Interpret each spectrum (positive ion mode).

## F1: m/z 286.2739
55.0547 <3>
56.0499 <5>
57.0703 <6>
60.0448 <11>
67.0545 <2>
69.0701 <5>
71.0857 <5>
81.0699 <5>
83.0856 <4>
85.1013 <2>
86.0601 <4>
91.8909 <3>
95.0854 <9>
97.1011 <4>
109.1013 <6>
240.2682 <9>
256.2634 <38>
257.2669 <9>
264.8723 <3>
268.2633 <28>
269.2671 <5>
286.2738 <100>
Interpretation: The ion is C17H36NO2+. Likely class: Organooxygen compounds. RT 4.8 min.
Peak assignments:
  286.2738 precursor
  268.2633 C17H34NO+
  256.2634 C16H34NO+
  240.2682 C16H34N+
  109.1013 C8H13+
  97.1011 C7H13+
  95.0854 C7H11+
  86.0601 C4H8NO+
  85.1013 C6H13+
  83.0856 C6H11+
  81.0699 C6H9+
  71.0857 C5H11+
  69.0701 C5H9+
  67.0545 C5H7+
  60.0448 C2H6NO+
  57.0703 C4H9+
  56.0499 C3H6N+
  55.0547 C4H7+

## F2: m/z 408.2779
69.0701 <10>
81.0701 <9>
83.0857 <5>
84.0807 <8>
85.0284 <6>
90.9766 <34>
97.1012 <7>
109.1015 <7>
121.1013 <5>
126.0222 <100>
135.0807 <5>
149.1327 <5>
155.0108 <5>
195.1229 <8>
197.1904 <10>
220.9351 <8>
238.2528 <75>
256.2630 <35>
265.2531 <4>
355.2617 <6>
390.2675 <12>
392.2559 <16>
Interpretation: C20H42NO5S+; most likely C20H41NO5S as [M+H]+. No structure assigned. Likely class: Fatty Acyls. RT 4.9 min.
Peak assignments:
  390.2675 C20H40NO4S+
  265.2531 C18H33O+
  256.2630 C16H34NO+
  238.2528 C16H32N+
  197.1904 C13H25O+
  195.1229 C8H19O5+
  149.1327 C11H17+
  135.0807 C9H11O+
  126.0222 C2H8NO3S+
  121.1013 C9H13+
  109.1015 C8H13+
  97.1012 C7H13+
  85.0284 C4H5O2+
  84.0807 C5H10N+
  83.0857 C6H11+
  81.0701 C6H9+
  69.0701 C5H9+
Candidates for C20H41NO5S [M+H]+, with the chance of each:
  CCCCCCC(O)CCCCCCCCCCC(=O)NCCS(=O)(=O)O (in silico): 10%
  something else: 90%

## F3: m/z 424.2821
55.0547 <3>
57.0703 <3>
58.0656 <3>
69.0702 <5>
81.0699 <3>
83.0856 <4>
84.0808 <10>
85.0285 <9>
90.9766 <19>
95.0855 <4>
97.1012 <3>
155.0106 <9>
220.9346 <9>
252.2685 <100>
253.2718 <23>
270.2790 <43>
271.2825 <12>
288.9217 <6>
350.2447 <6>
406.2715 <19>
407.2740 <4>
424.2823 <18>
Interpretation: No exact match. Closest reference: LPE O-16:1 ([M+H]+ 438.2979), shifted by -14.0157 (-CH2). Ion C20H43NO6P+, neutral C20H42NO6P. The scaffold is a hypothesis. RT 5.1 min.
Peak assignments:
  424.2823 precursor
  406.2715 C20H41NO5P+
  350.2447 C17H37NO4P+
  270.2790 C17H36NO+
  252.2685 C17H34N+
  155.0106 C3H8O5P+
  97.1012 C7H13+
  95.0855 C7H11+
  84.0808 C5H10N+
  83.0856 C6H11+
  81.0699 C6H9+
  69.0702 C5H9+

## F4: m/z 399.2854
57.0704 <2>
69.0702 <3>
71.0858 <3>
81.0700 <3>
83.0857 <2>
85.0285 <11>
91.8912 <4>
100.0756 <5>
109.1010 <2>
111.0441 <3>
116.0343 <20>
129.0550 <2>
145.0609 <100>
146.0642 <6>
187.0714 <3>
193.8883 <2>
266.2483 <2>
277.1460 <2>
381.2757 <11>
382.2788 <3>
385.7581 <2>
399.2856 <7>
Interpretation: The ion is C21H39N2O5+. Likely class: Carboxylic acids and derivatives. RT 5.2 min.
Peak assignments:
  399.2856 precursor
  381.2757 C21H37N2O4+
  145.0609 C5H9N2O3+
  116.0343 C4H6NO3+
  100.0756 C5H10NO+
  85.0285 C4H5O2+

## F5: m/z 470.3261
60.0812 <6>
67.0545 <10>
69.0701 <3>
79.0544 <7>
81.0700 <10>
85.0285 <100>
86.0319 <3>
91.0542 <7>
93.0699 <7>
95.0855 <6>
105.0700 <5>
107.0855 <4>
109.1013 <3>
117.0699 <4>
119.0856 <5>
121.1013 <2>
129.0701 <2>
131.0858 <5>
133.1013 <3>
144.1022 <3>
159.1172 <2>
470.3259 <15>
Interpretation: The ion is C29H44NO4+. Likely class: Fatty Acyls. RT 5.2 min.
Peak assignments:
  470.3259 precursor
  131.0858 C10H11+
  119.0856 C9H11+
  117.0699 C9H9+
  105.0700 C8H9+
  95.0855 C7H11+
  93.0699 C7H9+
  91.0542 C7H7+
  85.0285 C4H5O2+
  81.0700 C6H9+
  79.0544 C6H7+
  67.0545 C5H7+
  60.0812 C3H10N+

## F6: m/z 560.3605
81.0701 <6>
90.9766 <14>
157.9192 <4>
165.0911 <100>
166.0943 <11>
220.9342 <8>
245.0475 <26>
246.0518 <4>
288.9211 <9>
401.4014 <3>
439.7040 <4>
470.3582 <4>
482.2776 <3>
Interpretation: C29H54NO7S+; most likely C29H50O7S as [M+NH4]+. No structure assigned. Likely class: Prenol lipids. RT 5.3 min.
Peak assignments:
  245.0475 C10H13O5S+
  165.0911 C10H13O2+
  81.0701 C6H9+

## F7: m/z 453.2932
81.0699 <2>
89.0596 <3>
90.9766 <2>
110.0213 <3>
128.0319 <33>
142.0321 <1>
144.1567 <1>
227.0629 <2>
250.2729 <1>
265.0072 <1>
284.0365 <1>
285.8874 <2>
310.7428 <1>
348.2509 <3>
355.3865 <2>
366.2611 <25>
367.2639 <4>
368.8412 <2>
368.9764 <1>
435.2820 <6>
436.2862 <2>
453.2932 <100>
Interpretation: C22H42N2NaO6+; most likely C22H42N2O6 as [M+Na]+. No structure assigned. Likely class: Carboxylic acids and derivatives. RT 5.4 min.
Peak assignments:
  453.2932 precursor
  435.2820 C22H40N2NaO5+
  366.2611 C19H37NNaO4+
  348.2509 C19H35NNaO3+
  128.0319 C3H7NNaO3+
  110.0213 C3H5NNaO2+
  81.0699 C6H9+
Candidates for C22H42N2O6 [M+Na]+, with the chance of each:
  N-3-hydroxy-13-methyl-hexadecanoyl glycyl-serine, CC(C)CCCCCCCCCCCC(O)CC(=O)NCC(=O)NC(CO)C(=O)O: 25%
  CCCCCCCCCCCCCCC(O)CC(=O)NCC(=O)NC(CO)C(=O)O (in silico): 6%
  CCCC(C)CCCCCCCCCC(O)CC(=O)NCC(=O)NC(CO)C(=O)O: 4%
  something else: 65%

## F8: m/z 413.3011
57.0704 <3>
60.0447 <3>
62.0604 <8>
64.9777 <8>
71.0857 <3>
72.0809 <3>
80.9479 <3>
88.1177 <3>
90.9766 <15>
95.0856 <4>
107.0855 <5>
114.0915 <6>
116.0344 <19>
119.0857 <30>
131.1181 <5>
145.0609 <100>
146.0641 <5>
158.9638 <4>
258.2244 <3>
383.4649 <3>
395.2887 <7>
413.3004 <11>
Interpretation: The ion is C22H41N2O5+. Another ion of the same compound would help confirm this. RT 5.4 min.
Peak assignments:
  413.3004 precursor
  145.0609 C5H9N2O3+
  131.1181 C6H15N2O+
  119.0857 C9H11+
  116.0344 C4H6NO3+
  114.0915 C6H12NO+
  107.0855 C8H11+
  62.0604 C2H8NO+

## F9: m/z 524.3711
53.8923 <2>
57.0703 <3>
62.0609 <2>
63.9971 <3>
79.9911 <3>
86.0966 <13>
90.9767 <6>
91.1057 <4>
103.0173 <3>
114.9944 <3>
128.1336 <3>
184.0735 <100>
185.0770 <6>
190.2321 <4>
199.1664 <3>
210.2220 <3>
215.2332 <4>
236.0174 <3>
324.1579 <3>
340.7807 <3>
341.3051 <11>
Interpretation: The ion is C26H55NO7P+. Likely class: Glycerophospholipids. RT 5.7 min.
Peak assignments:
  341.3051 C21H41O3+
  184.0735 C5H15NO4P+
  86.0966 C5H12N+

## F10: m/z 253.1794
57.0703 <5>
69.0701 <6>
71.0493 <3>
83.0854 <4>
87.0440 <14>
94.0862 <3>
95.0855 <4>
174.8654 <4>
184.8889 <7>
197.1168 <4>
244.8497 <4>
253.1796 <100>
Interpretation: The ion is C15H25O3+. RT 5.9 min.
Peak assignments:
  253.1796 precursor
  197.1168 C11H17O3+
  95.0855 C7H11+
  87.0440 C4H7O2+
  83.0854 C6H11+
  71.0493 C4H7O+
  69.0701 C5H9+
  57.0703 C4H9+
Candidates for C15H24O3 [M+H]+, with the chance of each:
  CC1=CC(OC2CC(C)CCC2C(C)C)OC1=O: 10%
  something else: 90%

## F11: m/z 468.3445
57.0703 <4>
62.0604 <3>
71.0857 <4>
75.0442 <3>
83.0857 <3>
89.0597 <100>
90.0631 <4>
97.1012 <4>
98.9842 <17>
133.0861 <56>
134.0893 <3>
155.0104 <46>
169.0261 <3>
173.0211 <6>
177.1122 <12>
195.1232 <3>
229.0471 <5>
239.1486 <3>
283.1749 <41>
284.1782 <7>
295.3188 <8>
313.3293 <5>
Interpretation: The ion is C23H51NO6P+. Likely class: Glycerophospholipids. RT 5.9 min.
Peak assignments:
  173.0211 C3H10O6P+
  155.0104 C3H8O5P+
  98.9842 H4O4P+
  57.0703 C4H9+

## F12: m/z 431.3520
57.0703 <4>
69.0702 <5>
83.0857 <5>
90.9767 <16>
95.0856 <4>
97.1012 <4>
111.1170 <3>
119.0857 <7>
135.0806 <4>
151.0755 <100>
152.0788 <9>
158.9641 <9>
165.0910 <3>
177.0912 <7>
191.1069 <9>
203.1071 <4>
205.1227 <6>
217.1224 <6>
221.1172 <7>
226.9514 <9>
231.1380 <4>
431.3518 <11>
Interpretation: The ion is C28H47O3+. Likely class: Prenol lipids. RT 6.2 min.
Peak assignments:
  431.3518 precursor
  231.1380 C15H19O2+
  221.1172 C13H17O3+
  217.1224 C14H17O2+
  205.1227 C13H17O2+
  203.1071 C13H15O2+
  191.1069 C12H15O2+
  177.0912 C11H13O2+
  151.0755 C9H11O2+
  119.0857 C9H11+
  83.0857 C6H11+
  69.0702 C5H9+
  57.0703 C4H9+

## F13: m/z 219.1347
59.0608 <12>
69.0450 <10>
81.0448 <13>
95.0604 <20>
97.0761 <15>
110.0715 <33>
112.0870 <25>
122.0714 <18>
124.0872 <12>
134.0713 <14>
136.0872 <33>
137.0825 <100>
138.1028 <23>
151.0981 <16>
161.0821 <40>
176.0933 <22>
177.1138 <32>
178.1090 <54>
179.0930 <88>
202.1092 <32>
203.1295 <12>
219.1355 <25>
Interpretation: The ion is C10H15N6+. RT 7.8 min.
Peak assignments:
  219.1355 precursor
  202.1092 C10H12N5+
  178.1090 C8H12N5+
  176.0933 C8H10N5+
  161.0821 C8H9N4+
  151.0981 C7H11N4+
  138.1028 C7H12N3+
  137.0825 C6H9N4+
  136.0872 C7H10N3+
  134.0713 C7H8N3+
  124.0872 C6H10N3+
  122.0714 C6H8N3+
  112.0870 C5H10N3+
  110.0715 C5H8N3+
  97.0761 C5H9N2+
  95.0604 C5H7N2+
  81.0448 C4H5N2+
  69.0450 C3H5N2+
  59.0608 C2H7N2+

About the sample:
Species: Homo sapiens
Instrument: Q Exactive
Study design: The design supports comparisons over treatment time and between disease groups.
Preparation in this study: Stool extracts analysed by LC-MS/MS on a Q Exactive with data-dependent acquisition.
Time: week 1
Clinical group: Crohn's disease
Material: feces
Project: Untargeted Metabolomics Samples UCSD
Tags: untargeted metabolomics, LCMS
MassIVE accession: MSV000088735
